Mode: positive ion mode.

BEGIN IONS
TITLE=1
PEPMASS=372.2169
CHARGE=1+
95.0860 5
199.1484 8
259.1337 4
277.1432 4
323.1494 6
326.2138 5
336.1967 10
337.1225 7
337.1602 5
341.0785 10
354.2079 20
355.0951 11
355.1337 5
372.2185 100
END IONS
Ion formula C22H30NO4+; adduct and structure open. Observed at 8.2 min.

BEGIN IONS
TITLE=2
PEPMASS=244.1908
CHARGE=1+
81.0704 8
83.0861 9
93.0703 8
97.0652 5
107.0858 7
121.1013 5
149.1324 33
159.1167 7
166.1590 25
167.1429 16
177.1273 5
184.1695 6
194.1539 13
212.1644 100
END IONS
C13H26NO3+; most likely C13H25NO3 as [M+H]+. No structure assigned. Likely class: Fatty Acyls. Observed at 8.3 min.

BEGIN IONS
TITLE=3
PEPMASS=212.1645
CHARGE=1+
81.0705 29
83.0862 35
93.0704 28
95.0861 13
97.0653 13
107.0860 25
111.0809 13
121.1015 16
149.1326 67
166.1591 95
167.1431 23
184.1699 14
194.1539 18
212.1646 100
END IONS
Ion formula C12H22NO2+; adduct and structure open. Possibly an in-source product of scan 2. Observed at 8.3 min.

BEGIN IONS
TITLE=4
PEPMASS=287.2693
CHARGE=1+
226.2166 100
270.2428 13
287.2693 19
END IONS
C16H35N2O2+; most likely C16H34N2O2 as [M+H]+. No structure assigned. Observed at 8.3 min.
Candidates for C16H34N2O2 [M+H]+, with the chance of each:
N-[2-(2-hydroxyethylamino)ethyl]dodecanamide, CCCCCCCCCCCC(=O)NCCNCCO, p=0.23
not listed, p=0.77

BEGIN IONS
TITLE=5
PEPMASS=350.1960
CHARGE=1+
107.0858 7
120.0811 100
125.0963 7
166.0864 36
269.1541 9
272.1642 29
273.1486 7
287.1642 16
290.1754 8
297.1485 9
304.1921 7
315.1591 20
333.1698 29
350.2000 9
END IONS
C19H28NO5+; most likely C19H27NO5 as [M+H]+. No structure assigned. Likely class: Carboxylic acids and derivatives. Observed at 8.3 min.
Candidates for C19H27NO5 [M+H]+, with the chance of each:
O=C(O)CCCCCCCCC(=O)NC(Cc1ccccc1)C(=O)O (in silico), p=0.13
COC(=O)CCCCCCCC(=O)NC(Cc1ccccc1)C(=O)O (in silico), p=0.04
not listed, p=0.83

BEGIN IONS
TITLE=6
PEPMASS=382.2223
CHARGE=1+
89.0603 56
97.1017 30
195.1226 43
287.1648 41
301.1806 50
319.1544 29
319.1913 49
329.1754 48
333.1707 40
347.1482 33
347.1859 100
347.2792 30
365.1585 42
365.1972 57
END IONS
C20H32NO6+; most likely C20H28O6 as [M+NH4]+. No structure assigned. Observed at 8.3 min.

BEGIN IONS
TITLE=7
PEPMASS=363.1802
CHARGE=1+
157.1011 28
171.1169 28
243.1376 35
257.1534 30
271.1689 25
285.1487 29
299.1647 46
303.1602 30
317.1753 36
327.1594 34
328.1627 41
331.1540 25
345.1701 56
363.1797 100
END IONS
Ion formula C20H27O6+; adduct and structure open. Observed at 8.3 min.

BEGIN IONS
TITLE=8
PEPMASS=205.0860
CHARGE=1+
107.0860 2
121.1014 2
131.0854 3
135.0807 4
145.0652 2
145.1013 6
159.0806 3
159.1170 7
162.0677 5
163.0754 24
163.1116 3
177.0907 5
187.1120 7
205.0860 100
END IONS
Ion formula C12H13O3+; adduct and structure open. Observed at 8.3 min.

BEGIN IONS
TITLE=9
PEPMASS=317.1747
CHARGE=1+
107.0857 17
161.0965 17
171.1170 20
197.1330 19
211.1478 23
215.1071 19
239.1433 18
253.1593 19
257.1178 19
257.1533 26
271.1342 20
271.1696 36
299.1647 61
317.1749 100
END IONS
Ion formula C19H25O4+; adduct and structure open. Possibly an in-source product of scan 7. Observed at 8.3 min.

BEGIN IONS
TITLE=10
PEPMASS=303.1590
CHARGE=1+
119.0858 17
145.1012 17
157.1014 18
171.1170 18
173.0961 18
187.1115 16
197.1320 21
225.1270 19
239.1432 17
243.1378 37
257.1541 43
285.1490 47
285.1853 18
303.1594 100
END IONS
Ion formula C18H23O4+; adduct and structure open. May be an in-source fragment of scan 7. Observed at 8.3 min.

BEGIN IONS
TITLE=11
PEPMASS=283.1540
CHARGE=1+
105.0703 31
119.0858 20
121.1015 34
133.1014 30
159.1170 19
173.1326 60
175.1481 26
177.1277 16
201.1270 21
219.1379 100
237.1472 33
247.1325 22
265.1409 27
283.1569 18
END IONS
C15H23O5+; most likely C15H22O5 as [M+H]+. No structure assigned. Observed at 8.4 min.

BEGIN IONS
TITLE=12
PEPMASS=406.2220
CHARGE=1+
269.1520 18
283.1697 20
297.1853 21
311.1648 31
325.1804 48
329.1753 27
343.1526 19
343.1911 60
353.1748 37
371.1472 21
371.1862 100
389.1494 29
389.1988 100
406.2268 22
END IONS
C22H32NO6+; most likely C22H28O6 as [M+NH4]+. No structure assigned. Observed at 8.4 min.

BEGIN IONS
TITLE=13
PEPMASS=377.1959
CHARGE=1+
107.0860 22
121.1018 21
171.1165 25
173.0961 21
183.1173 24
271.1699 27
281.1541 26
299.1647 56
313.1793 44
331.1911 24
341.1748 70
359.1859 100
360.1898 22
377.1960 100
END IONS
Ion formula C21H29O6+; adduct and structure open. Likely class: Prenol lipids. Observed at 8.4 min.

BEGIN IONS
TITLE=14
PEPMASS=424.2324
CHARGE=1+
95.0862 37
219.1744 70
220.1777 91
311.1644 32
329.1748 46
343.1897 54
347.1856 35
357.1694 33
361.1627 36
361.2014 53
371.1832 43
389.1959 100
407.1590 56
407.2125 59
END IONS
Ion formula C22H34NO7+; adduct and structure open. Observed at 8.4 min.

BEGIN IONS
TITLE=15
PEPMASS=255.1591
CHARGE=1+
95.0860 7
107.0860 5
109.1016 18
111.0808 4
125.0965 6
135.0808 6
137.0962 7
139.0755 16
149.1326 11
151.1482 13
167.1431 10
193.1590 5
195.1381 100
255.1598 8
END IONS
Ion formula C14H23O4+; adduct and structure open. Observed at 8.4 min.

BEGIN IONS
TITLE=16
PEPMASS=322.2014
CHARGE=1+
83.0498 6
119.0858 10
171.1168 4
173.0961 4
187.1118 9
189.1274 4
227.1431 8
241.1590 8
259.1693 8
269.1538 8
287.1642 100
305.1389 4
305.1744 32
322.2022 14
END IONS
C18H28NO4+; most likely C18H24O4 as [M+NH4]+. No structure assigned. Observed at 8.4 min.
Candidates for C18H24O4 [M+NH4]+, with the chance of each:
CC1=CC(=O)C(C)(CCC(=O)O)C2C3CC4CC12CC4(C)O3, p=0.14
CC(C=CC1(O)C(C)=C(C2CC2)C(=O)CC1(C)C)=CC(=O)O, p=0.13
C=CCC1=C(C)C(O)(C=CC(C)=CC(=O)O)C(C)(C)CC1=O, p=0.06
CC12CCC34CC3(CC(=O)O)C(=O)CCC4C1(C)CCC2=O, p=0.06
not listed, p=0.61

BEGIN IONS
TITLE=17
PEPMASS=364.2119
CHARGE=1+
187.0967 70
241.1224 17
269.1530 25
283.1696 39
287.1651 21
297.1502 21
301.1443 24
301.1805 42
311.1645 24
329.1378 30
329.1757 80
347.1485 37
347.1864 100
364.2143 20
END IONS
C20H30NO5+; most likely C20H26O5 as [M+NH4]+. No structure assigned. Observed at 8.5 min.

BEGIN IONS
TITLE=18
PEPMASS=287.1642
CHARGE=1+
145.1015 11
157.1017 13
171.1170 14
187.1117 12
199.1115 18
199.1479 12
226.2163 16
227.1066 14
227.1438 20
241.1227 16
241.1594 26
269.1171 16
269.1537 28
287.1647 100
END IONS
Ion formula C18H23O3+; adduct and structure open. Co-elutes with scan 16, which gives this ion as a fragment: possibly formed in the source. Observed at 8.5 min.

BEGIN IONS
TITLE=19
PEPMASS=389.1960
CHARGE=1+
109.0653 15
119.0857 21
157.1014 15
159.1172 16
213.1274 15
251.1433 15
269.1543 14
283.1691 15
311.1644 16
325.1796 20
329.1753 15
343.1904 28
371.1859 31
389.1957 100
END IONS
Ion formula C22H29O6+; adduct and structure open. Observed at 8.5 min.

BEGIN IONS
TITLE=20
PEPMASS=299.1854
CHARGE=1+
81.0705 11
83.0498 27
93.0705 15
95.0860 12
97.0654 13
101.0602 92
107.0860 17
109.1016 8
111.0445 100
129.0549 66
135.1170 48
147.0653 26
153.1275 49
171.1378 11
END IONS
Ion formula C16H27O5+; adduct and structure open. Observed at 8.5 min.

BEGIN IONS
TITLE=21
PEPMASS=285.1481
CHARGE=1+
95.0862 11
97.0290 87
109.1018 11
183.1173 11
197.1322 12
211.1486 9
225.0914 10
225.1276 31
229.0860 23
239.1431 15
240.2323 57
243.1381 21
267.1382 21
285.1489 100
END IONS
Ion formula C18H21O3+; adduct and structure open. Observed at 8.6 min.

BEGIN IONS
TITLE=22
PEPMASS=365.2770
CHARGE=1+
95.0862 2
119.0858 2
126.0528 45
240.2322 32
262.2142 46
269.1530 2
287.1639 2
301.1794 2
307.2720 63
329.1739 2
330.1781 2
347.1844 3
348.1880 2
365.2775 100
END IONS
[M+Na]+ of C19H38N2O3: Lauramidopropyl betaine, CCCCCCCCCCCC(=O)NCCC[N+](C)(C)CC(=O)[O-], or an isomer much like it. Likely class: Carboxylic acids and derivatives. Observed at 8.6 min.
Candidates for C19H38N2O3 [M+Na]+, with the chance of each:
Lauramidopropyl betaine, CCCCCCCCCCCC(=O)NCCC[N+](C)(C)CC(=O)[O-], p=0.92
not listed, p=0.08

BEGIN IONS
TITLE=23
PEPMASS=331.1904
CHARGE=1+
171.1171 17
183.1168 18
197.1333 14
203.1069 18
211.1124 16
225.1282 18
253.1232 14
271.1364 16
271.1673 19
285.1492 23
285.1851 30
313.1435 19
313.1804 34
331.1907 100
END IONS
Ion formula C20H27O4+; adduct and structure open. Observed at 8.6 min.

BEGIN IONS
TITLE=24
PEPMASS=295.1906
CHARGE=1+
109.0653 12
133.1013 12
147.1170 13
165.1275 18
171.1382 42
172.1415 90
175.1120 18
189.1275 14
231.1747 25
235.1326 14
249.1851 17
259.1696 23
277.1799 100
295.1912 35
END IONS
Ion formula C17H27O4+; adduct and structure open. Observed at 8.6 min.

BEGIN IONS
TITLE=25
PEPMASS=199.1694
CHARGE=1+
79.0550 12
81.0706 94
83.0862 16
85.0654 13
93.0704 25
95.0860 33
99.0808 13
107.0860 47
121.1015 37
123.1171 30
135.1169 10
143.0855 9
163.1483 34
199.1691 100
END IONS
Ion formula C12H23O2+; adduct and structure open. Observed at 8.7 min.

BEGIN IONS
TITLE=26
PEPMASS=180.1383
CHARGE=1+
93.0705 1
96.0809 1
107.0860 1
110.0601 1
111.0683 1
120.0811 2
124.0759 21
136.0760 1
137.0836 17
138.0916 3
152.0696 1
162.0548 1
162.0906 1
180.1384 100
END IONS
Ion formula C11H18NO+; adduct and structure open. Observed at 8.7 min.

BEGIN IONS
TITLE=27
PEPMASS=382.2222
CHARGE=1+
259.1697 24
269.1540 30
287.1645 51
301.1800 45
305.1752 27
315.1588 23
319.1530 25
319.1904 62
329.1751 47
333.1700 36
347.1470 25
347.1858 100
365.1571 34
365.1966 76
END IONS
C20H32NO6+; most likely C20H28O6 as [M+NH4]+. No structure assigned. Observed at 8.7 min.

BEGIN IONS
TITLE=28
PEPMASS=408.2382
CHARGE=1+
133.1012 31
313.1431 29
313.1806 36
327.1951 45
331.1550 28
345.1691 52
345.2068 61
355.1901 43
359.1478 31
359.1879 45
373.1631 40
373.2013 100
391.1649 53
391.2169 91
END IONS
C22H34NO6+; most likely C22H30O6 as [M+NH4]+. No structure assigned. Observed at 8.8 min.

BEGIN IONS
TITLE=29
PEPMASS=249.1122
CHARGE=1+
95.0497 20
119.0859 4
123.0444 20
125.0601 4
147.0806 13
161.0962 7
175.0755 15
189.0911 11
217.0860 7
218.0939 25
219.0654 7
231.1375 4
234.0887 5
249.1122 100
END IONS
Ion formula C14H17O4+; adduct and structure open. Observed at 8.8 min.

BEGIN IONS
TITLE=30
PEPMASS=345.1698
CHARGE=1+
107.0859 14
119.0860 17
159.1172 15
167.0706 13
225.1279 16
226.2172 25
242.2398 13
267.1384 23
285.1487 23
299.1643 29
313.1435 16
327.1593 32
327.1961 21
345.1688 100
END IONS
Ion formula C20H25O5+; adduct and structure open. Possibly an in-source product of scan 28. Observed at 8.8 min.

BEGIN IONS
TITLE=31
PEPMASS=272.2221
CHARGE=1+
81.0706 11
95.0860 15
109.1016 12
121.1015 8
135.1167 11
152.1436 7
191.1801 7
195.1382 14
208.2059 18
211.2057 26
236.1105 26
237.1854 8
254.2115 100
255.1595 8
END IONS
C15H30NO3+; most likely C15H29NO3 as [M+H]+. No structure assigned. Observed at 8.9 min.
Candidates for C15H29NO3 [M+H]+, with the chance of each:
15-amino-15-oxopentadecanoic acid, NC(=O)CCCCCCCCCCCCCC(=O)O (in silico), p=0.16
not listed, p=0.84

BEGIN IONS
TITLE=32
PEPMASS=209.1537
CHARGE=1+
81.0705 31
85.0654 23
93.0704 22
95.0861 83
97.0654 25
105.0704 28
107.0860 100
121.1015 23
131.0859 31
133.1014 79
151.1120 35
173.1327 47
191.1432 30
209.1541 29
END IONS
Ion formula C13H21O2+; adduct and structure open. Observed at 8.9 min.

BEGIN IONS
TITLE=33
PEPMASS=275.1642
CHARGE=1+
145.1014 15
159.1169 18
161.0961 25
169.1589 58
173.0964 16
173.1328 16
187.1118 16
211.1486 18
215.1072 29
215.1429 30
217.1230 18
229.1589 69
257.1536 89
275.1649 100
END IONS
Ion formula C17H23O3+; adduct and structure open. Observed at 8.9 min.

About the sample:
Source given for the study: environmental samples
Instrument: Q Exactive
Study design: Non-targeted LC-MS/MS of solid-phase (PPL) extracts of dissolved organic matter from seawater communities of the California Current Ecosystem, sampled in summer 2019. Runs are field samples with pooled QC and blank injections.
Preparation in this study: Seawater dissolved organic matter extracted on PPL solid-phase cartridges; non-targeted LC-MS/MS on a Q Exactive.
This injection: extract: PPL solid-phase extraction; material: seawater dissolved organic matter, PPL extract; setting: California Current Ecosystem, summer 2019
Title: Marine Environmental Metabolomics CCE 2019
